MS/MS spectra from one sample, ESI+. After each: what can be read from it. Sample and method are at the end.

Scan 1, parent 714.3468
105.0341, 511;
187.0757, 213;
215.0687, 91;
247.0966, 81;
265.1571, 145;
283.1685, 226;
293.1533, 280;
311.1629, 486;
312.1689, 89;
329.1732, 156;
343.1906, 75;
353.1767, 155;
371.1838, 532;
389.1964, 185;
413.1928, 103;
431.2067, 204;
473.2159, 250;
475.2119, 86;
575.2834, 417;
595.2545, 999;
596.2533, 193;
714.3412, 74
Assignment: Ion C38H52NO12+, likely [M+NH4]+ of C38H48O12; structure open. Likely class: Prenol lipids. Estimated probability 0.99. tR 8.9 min.
Annotated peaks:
105.0341: C7H5O+
187.0757: C12H11O2+
215.0687: C13H11O3+
247.0966: C14H15O4+
265.1571: C19H21O+
283.1685: C19H23O2+
293.1533: C20H21O2+
311.1629: C20H23O3+
329.1732: C20H25O4+
343.1906: C21H27O4+
371.1838: C22H27O5+
413.1928: C24H29O6+
473.2159: C26H33O8+
575.2834: C31H43O10+
595.2545: C33H39O10+
596.2533: C32H38NO10+
714.3412: C38H52NO12+ precursor

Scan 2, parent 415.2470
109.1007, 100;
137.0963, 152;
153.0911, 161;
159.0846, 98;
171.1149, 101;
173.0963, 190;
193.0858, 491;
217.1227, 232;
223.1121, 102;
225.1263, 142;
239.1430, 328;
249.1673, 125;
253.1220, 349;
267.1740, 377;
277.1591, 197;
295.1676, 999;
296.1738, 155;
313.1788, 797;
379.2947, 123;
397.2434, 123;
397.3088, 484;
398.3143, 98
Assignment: The ion is C25H35O5+. Likely class: Prenol lipids. Estimated probability 0.98. tR 9.0 min.
Annotated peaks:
109.1007: C8H13+
137.0963: C9H13O+
153.0911: C9H13O2+
171.1149: C13H15+
173.0963: C12H13O+
193.0858: C11H13O3+
217.1227: C14H17O2+
223.1121: C16H15O+
225.1263: C16H17O+
239.1430: C17H19O+
249.1673: C12H25O5+
253.1220: C17H17O2+
267.1740: C19H23O+
295.1676: C20H23O2+
313.1788: C20H25O3+

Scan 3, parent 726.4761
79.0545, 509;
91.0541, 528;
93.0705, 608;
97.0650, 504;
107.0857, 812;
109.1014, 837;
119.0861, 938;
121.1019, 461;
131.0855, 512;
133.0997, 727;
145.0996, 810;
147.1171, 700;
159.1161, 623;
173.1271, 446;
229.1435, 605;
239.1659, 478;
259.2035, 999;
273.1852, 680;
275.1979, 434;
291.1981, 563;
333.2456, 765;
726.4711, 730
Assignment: The ion is C39H68NO11+. Estimated probability 0.97. tR 9.1 min.
Annotated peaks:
79.0545: C6H7+
91.0541: C7H7+
93.0705: C7H9+
97.0650: C6H9O+
107.0857: C8H11+
109.1014: C8H13+
119.0861: C9H11+
131.0855: C10H11+
145.0996: C11H13+
147.1171: C11H15+
159.1161: C12H15+
229.1435: C12H21O4+
259.2035: C18H27O+
273.1852: C18H25O2+
275.1979: C18H27O2+
726.4711: C39H68NO11+ precursor

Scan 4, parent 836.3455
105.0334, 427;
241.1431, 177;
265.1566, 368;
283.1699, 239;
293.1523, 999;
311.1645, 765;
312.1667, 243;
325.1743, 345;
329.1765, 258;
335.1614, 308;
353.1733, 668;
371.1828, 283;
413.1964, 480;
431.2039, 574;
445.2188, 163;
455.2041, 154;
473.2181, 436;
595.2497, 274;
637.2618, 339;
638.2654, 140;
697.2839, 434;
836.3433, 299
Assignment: The ion is C44H54NO15+. Estimated probability 0.99. tR 9.1 min.
Annotated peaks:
105.0334: C7H5O+
241.1431: C13H21O4+
265.1566: C19H21O+
283.1699: C19H23O2+
293.1523: C20H21O2+
311.1645: C20H23O3+
335.1614: C22H23O3+
353.1733: C22H25O4+
595.2497: C33H39O10+
637.2618: C35H41O11+
697.2839: C37H45O13+
836.3433: C44H54NO15+ precursor

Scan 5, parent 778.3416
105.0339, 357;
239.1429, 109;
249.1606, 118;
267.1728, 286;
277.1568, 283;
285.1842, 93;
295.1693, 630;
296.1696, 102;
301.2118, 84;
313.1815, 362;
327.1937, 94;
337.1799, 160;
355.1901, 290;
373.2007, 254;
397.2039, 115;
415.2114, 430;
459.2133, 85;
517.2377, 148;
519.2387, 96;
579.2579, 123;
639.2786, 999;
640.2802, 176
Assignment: The ion is C42H52NO13+. Estimated probability 1.00. tR 9.1 min.
Annotated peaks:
105.0339: C7H5O+
239.1429: C17H19O+
249.1606: C19H21+
267.1728: C19H23O+
277.1568: C20H21O+
285.1842: C19H25O2+
295.1693: C20H23O2+
296.1696: C12H26NO7+
327.1937: C21H27O3+
337.1799: C22H25O3+
355.1901: C22H27O4+
373.2007: C22H29O5+
415.2114: C24H31O6+
459.2133: C29H31O5+
517.2377: C28H37O9+
579.2579: C33H39O9+
639.2786: C35H43O11+

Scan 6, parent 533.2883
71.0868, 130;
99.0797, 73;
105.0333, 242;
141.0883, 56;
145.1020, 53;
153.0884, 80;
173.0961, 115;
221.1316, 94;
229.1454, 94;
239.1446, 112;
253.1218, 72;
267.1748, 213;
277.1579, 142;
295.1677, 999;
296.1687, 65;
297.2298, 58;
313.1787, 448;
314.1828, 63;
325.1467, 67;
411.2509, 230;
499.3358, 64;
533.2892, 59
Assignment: The ion is C33H41O6+. Likely class: Prenol lipids. Estimated probability 0.98. tR 9.1 min.
Annotated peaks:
71.0868: C5H11+
99.0797: C6H11O+
105.0333: C7H5O+
145.1020: C11H13+
173.0961: C12H13O+
221.1316: C17H17+
229.1454: C12H21O4+
239.1446: C17H19O+
253.1218: C17H17O2+
267.1748: C19H23O+
277.1579: C20H21O+
295.1677: C20H23O2+
313.1787: C20H25O3+
411.2509: C26H35O4+
533.2892: C33H41O6+ precursor

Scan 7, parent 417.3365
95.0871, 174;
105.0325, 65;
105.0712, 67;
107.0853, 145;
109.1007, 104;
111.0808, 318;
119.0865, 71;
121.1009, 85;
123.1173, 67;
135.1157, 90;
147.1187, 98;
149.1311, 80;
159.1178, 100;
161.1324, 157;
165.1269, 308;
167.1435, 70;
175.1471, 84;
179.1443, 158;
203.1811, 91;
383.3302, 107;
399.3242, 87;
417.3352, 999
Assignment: The ion is C27H45O3+. Estimated probability 1.00. tR 9.2 min.
Annotated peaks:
95.0871: C7H11+
105.0325: C7H5O+
105.0712: C8H9+
107.0853: C8H11+
109.1007: C8H13+
111.0808: C7H11O+
119.0865: C9H11+
123.1173: C9H15+
135.1157: C10H15+
149.1311: C11H17+
159.1178: C12H15+
161.1324: C12H17+
165.1269: C11H17O+
167.1435: C11H19O+
175.1471: C13H19+
179.1443: C12H19O+
203.1811: C15H23+
399.3242: C27H43O2+ (H2O lost)
417.3352: C27H45O3+ precursor

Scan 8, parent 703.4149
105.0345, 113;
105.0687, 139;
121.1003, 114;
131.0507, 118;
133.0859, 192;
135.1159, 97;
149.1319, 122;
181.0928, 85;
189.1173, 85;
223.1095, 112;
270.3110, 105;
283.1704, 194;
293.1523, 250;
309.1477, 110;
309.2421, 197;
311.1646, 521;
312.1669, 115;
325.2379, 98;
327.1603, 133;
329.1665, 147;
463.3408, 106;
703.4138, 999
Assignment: The ion is C38H59N2O10+. Another ion of the same compound would help confirm this. Estimated probability 0.91. tR 9.2 min.
Annotated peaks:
105.0345: C7H5O+
105.0687: C8H9+
131.0507: C9H7O+
135.1159: C10H15+
149.1319: C11H17+
283.1704: C19H23O2+
309.1477: C20H21O3+
309.2421: C19H33O3+
311.1646: C20H23O3+
325.2379: C19H33O4+
327.1603: C20H23O4+
703.4138: C38H59N2O10+ precursor

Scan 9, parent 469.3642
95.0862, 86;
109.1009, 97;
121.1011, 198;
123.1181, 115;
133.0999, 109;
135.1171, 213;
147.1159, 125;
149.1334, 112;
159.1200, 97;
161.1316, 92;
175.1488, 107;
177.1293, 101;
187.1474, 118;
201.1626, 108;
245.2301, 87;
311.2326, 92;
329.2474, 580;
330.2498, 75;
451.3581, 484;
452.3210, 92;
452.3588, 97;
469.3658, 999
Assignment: The ion is C31H49O3+. Estimated probability 1.00. tR 9.2 min.
Annotated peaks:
95.0862: C7H11+
109.1009: C8H13+
123.1181: C9H15+
135.1171: C10H15+
147.1159: C11H15+
149.1334: C11H17+
161.1316: C12H17+
175.1488: C13H19+
187.1474: C14H19+
201.1626: C15H21+
311.2326: C22H31O+
329.2474: C22H33O2+
451.3581: C31H47O2+ (H2O lost)
469.3658: C31H49O3+ precursor

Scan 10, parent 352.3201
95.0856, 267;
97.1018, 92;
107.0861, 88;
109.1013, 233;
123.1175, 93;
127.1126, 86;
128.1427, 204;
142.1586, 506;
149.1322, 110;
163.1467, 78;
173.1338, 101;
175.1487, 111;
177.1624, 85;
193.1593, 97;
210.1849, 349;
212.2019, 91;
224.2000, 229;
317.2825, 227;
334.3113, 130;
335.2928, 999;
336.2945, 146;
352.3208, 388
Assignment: The ion is C22H42NO2+. Estimated probability 0.95. tR 9.3 min.
Annotated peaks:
95.0856: C7H11+
97.1018: C7H13+
107.0861: C8H11+
109.1013: C8H13+
123.1175: C9H15+
127.1126: C8H15O+
128.1427: C8H18N+
142.1586: C9H20N+
149.1322: C11H17+
163.1467: C12H19+
173.1338: C13H17+
175.1487: C13H19+
177.1624: C13H21+
193.1593: C13H21O+
210.1849: C13H24NO+
212.2019: C13H26NO+
224.2000: C14H26NO+
317.2825: C22H37O+ (H2O + NH3 lost)
334.3113: C22H40NO+ (H2O lost)
335.2928: C22H39O2+ (NH3 lost)
352.3208: C22H42NO2+ precursor

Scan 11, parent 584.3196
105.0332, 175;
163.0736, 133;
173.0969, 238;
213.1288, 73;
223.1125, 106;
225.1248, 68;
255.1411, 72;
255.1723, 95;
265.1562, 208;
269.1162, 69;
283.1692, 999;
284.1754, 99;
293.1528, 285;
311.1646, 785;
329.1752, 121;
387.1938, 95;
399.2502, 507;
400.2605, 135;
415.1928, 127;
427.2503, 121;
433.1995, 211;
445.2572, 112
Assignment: Ion C33H46NO8+, likely [M+NH4]+ of C33H42O8; structure open. Likely class: Prenol lipids. Estimated probability 0.93. tR 9.3 min.
Annotated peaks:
105.0332: C7H5O+
163.0736: C10H11O2+
173.0969: C12H13O+
213.1288: C15H17O+
223.1125: C16H15O+
225.1248: C16H17O+
255.1411: C10H23O7+
255.1723: C18H23O+
265.1562: C19H21O+
269.1162: C17H17O3+
283.1692: C19H23O2+
293.1528: C20H21O2+
311.1646: C20H23O3+
329.1752: C20H25O4+
399.2502: C25H35O4+
400.2605: C28H34NO+
427.2503: C26H35O5+
445.2572: C26H37O6+

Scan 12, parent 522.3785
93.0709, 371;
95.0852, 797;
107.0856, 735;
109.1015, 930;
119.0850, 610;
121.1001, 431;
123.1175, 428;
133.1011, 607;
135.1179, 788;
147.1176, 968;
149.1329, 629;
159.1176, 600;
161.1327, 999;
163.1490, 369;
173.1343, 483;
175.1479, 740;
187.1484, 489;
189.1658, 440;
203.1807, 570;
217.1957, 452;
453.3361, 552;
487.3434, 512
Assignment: Ion C30H52NO6+, likely [M+NH4]+ of C30H48O6; structure open. Estimated probability 0.97. tR 9.5 min.
Annotated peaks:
93.0709: C7H9+
95.0852: C7H11+
107.0856: C8H11+
109.1015: C8H13+
119.0850: C9H11+
123.1175: C9H15+
135.1179: C10H15+
147.1176: C11H15+
149.1329: C11H17+
159.1176: C12H15+
161.1327: C12H17+
163.1490: C12H19+
175.1479: C13H19+
187.1484: C14H19+
203.1807: C15H23+
217.1957: C16H25+
487.3434: C30H47O5+ (H2O + NH3 lost)

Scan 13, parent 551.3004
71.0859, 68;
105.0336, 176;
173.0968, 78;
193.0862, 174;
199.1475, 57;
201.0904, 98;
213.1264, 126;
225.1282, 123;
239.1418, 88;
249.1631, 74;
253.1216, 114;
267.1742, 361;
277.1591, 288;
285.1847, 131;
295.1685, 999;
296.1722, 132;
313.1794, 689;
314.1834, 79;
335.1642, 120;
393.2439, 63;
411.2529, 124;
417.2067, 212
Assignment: Ion C33H43O7+, likely [M+H]+ of C33H42O7; structure open. Likely class: Prenol lipids. Estimated probability 0.96. tR 9.6 min.
Annotated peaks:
71.0859: C5H11+
105.0336: C7H5O+
173.0968: C12H13O+
193.0862: C11H13O3+
199.1475: C15H19+
201.0904: C13H13O2+
213.1264: C15H17O+
225.1282: C16H17O+
239.1418: C17H19O+
249.1631: C19H21+
253.1216: C17H17O2+
267.1742: C19H23O+
277.1591: C20H21O+
285.1847: C19H25O2+
295.1685: C20H23O2+
313.1794: C20H25O3+
335.1642: C22H23O3+
393.2439: C26H33O3+
411.2529: C26H35O4+
417.2067: C27H29O4+

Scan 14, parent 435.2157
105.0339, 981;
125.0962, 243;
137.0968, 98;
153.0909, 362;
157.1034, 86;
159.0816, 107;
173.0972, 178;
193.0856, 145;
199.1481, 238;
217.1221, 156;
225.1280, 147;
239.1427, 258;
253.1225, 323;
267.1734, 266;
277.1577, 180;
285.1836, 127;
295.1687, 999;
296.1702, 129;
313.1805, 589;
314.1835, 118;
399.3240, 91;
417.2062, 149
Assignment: The ion is C27H31O5+. Estimated probability 0.98. tR 9.6 min.
Annotated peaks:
105.0339: C7H5O+
125.0962: C8H13O+
137.0968: C9H13O+
153.0909: C9H13O2+
159.0816: C11H11O+
173.0972: C12H13O+
193.0856: C11H13O3+
199.1481: C15H19+
217.1221: C14H17O2+
225.1280: C16H17O+
239.1427: C17H19O+
253.1225: C17H17O2+
267.1734: C19H23O+
277.1577: C20H21O+
285.1836: C19H25O2+
295.1687: C20H23O2+
313.1805: C20H25O3+
417.2062: C27H29O4+ (H2O lost)

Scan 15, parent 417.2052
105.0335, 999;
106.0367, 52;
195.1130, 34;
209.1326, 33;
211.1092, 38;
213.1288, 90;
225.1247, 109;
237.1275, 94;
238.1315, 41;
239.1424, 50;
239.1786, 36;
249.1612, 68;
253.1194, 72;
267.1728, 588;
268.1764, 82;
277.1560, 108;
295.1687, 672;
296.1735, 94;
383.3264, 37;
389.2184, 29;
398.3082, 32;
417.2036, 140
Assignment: The ion is C27H29O4+. Estimated probability 0.95. tR 9.6 min.
Annotated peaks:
105.0335: C7H5O+
213.1288: C15H17O+
225.1247: C16H17O+
237.1275: C17H17O+
239.1424: C17H19O+
249.1612: C19H21+
253.1194: C17H17O2+
267.1728: C19H23O+
277.1560: C20H21O+
295.1687: C20H23O2+
417.2036: C27H29O4+ precursor

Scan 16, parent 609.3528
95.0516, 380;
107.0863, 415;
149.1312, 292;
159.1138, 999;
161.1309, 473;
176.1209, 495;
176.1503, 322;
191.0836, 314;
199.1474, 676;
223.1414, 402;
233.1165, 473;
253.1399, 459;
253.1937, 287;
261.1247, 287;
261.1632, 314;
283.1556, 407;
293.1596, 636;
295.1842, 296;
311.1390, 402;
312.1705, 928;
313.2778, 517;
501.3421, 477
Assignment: The ion is C35H49N2O7+. Another ion of the same compound would help confirm this. Estimated probability 0.95. tR 9.6 min.
Annotated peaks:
107.0863: C8H11+
149.1312: C11H17+
159.1138: C7H15N2O2+
161.1309: C12H17+
191.0836: C15H11+
199.1474: C15H19+
233.1165: C14H17O3+
253.1937: C19H25+
261.1632: C20H21+
293.1596: C13H25O7+
295.1842: C12H27N2O6+
501.3421: C33H45N2O2+

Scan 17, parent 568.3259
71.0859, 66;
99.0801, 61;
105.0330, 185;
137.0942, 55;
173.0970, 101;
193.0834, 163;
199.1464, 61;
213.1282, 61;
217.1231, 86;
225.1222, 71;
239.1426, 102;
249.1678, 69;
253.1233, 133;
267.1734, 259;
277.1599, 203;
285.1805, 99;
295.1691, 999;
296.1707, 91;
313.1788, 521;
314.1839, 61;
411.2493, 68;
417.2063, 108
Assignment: Ion C33H46NO7+, likely [M+NH4]+ of C33H42O7; structure open. Likely class: Prenol lipids. Estimated probability 0.95. tR 9.6 min.
Annotated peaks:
71.0859: C5H11+
99.0801: C6H11O+
105.0330: C7H5O+
137.0942: C9H13O+
173.0970: C12H13O+
193.0834: C11H13O3+
199.1464: C15H19+
213.1282: C15H17O+
217.1231: C14H17O2+
239.1426: C17H19O+
249.1678: C12H25O5+
253.1233: C17H17O2+
267.1734: C19H23O+
277.1599: C20H21O+
295.1691: C20H23O2+
313.1788: C20H25O3+
411.2493: C26H35O4+

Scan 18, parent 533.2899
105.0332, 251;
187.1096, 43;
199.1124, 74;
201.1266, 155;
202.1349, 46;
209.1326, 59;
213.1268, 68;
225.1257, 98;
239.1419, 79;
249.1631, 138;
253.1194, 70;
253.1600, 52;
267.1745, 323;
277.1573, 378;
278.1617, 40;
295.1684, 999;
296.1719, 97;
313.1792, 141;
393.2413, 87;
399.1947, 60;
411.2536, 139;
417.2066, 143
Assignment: The ion is C33H41O6+. Likely class: Prenol lipids. Estimated probability 0.98. tR 9.7 min.
Annotated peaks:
105.0332: C7H5O+
187.1096: C13H15O+
199.1124: C14H15O+
201.1266: C14H17O+
209.1326: C16H17+
213.1268: C15H17O+
225.1257: C16H17O+
239.1419: C17H19O+
249.1631: C19H21+
253.1194: C17H17O2+
253.1600: C18H21O+
267.1745: C19H23O+
277.1573: C20H21O+
295.1684: C20H23O2+
313.1792: C20H25O3+
393.2413: C26H33O3+
399.1947: C27H27O3+
411.2536: C26H35O4+
417.2066: C27H29O4+

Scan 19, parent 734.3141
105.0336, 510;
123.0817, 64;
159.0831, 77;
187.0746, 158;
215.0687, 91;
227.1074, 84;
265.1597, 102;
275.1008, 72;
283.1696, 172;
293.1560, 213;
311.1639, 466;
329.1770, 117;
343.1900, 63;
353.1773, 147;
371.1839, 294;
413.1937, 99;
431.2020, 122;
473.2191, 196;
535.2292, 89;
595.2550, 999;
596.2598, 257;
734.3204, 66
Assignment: Ion C40H48NO12+, likely [M+NH4]+ of C40H44O12; structure open. Estimated probability 0.98. tR 9.7 min.
Annotated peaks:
105.0336: C7H5O+
123.0817: C8H11O+
187.0746: C12H11O2+
215.0687: C13H11O3+
227.1074: C15H15O2+
265.1597: C19H21O+
283.1696: C19H23O2+
311.1639: C20H23O3+
343.1900: C21H27O4+
371.1839: C22H27O5+
413.1937: C24H29O6+
473.2191: C26H33O8+
535.2292: C31H35O8+
595.2550: C33H39O10+
734.3204: C40H48NO12+ precursor

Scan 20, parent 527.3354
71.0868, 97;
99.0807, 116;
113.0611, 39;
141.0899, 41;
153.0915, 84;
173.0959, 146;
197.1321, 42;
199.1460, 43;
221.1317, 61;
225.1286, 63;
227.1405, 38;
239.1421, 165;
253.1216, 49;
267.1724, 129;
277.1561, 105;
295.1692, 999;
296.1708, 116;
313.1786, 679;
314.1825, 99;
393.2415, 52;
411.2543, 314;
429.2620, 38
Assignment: The ion is C32H47O6+. Likely class: Prenol lipids. Estimated probability 0.95. tR 9.8 min.
Annotated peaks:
71.0868: C5H11+
99.0807: C6H11O+
141.0899: C8H13O2+
153.0915: C9H13O2+
173.0959: C12H13O+
197.1321: C15H17+
199.1460: C15H19+
221.1317: C17H17+
225.1286: C16H17O+
239.1421: C17H19O+
253.1216: C17H17O2+
267.1724: C19H23O+
277.1561: C20H21O+
295.1692: C20H23O2+
313.1786: C20H25O3+
393.2415: C26H33O3+
411.2543: C26H35O4+

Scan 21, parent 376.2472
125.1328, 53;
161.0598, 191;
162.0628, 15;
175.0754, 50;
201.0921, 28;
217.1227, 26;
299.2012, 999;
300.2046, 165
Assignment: Ion C22H34NO4+, likely [M+NH4]+ of C22H30O4; structure open. Estimated probability 0.98. tR 9.8 min.
Annotated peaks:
125.1328: C9H17+
161.0598: C10H9O2+
175.0754: C11H11O2+
299.2012: C20H27O2+ (C2H7NO2 lost)
Possible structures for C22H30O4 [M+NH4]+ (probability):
CC(=O)OC1CC2C(C)C3=CC(=O)OC3=CC2C2(C)CCCC(C)(C)C12, p=12%
not listed, p=88%

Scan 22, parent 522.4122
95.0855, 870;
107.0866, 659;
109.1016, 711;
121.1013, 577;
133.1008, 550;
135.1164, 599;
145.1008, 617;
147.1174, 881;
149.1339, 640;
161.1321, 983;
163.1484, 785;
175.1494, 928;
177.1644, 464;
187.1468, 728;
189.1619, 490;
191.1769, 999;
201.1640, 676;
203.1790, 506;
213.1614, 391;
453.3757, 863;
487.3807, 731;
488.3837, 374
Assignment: Ion C31H56NO5+, likely [M+NH4]+ of C31H52O5; structure open. Estimated probability 0.98. tR 9.9 min.
Annotated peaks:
95.0855: C7H11+
107.0866: C8H11+
109.1016: C8H13+
135.1164: C10H15+
145.1008: C11H13+
147.1174: C11H15+
149.1339: C11H17+
161.1321: C12H17+
163.1484: C12H19+
175.1494: C13H19+
177.1644: C13H21+
187.1468: C14H19+
189.1619: C14H21+
191.1769: C14H23+
201.1640: C15H21+
203.1790: C15H23+
213.1614: C16H21+
487.3807: C31H51O4+ (H2O + NH3 lost)

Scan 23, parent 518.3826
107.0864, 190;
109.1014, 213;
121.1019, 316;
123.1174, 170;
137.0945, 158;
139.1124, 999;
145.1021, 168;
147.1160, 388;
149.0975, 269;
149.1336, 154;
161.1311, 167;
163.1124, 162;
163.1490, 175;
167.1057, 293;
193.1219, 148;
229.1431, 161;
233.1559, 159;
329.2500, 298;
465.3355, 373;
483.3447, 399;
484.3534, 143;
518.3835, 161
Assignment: Ion C31H52NO5+, likely [M+NH4]+ of C31H48O5; structure open. Estimated probability 0.93. tR 9.9 min.
Annotated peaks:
107.0864: C8H11+
109.1014: C8H13+
123.1174: C9H15+
137.0945: C9H13O+
139.1124: C9H15O+
145.1021: C11H13+
147.1160: C11H15+
149.0975: C10H13O+
149.1336: C11H17+
161.1311: C12H17+
163.1124: C11H15O+
163.1490: C12H19+
167.1057: C10H15O2+
193.1219: C12H17O2+
229.1431: C12H21O4+
233.1559: C15H21O2+
329.2500: C22H33O2+
465.3355: C31H45O3+ (2 H2O + NH3 lost)
483.3447: C31H47O4+ (H2O + NH3 lost)
518.3835: C31H52NO5+ precursor

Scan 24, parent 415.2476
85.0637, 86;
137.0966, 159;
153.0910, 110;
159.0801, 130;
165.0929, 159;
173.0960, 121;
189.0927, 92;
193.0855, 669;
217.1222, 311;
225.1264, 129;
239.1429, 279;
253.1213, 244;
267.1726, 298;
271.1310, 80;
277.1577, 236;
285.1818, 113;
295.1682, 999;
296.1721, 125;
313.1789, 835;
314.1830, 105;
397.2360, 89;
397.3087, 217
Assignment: The ion is C25H35O5+. Likely class: Prenol lipids. Estimated probability 0.98. tR 9.9 min.
Annotated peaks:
85.0637: C5H9O+
137.0966: C9H13O+
153.0910: C9H13O2+
159.0801: C11H11O+
173.0960: C12H13O+
189.0927: C12H13O2+
193.0855: C11H13O3+
217.1222: C14H17O2+
225.1264: C16H17O+
239.1429: C17H19O+
253.1213: C17H17O2+
267.1726: C19H23O+
271.1310: C17H19O3+
285.1818: C19H25O2+
295.1682: C20H23O2+
313.1789: C20H25O3+
397.2360: C25H33O4+ (H2O lost)

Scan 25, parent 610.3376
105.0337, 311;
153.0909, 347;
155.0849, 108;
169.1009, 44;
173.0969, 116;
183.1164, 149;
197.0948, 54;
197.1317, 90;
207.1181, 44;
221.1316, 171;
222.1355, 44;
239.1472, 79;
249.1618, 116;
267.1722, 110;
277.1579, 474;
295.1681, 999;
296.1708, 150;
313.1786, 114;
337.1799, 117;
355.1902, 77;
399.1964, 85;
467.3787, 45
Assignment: Ion C35H48NO8+, likely [M+NH4]+ of C35H44O8; structure open. Likely class: Prenol lipids. Estimated probability 0.94. tR 10.0 min.
Annotated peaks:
105.0337: C7H5O+
153.0909: C9H13O2+
155.0849: C12H11+
169.1009: C13H13+
173.0969: C12H13O+
183.1164: C14H15+
197.0948: C14H13O+
197.1317: C15H17+
207.1181: C16H15+
221.1316: C17H17+
239.1472: C10H23O6+
249.1618: C19H21+
267.1722: C19H23O+
277.1579: C20H21O+
295.1681: C20H23O2+
313.1786: C20H25O3+
337.1799: C22H25O3+
355.1902: C22H27O4+
399.1964: C20H31O8+

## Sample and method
Sample origin: Euphorbia cyparissias
Mass spectrometer: Maxis II q-TOF
Preparation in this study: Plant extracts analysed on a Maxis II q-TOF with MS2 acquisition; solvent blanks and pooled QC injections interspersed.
Title: Various plant parts
Tags: Euphorbia, LC-MS
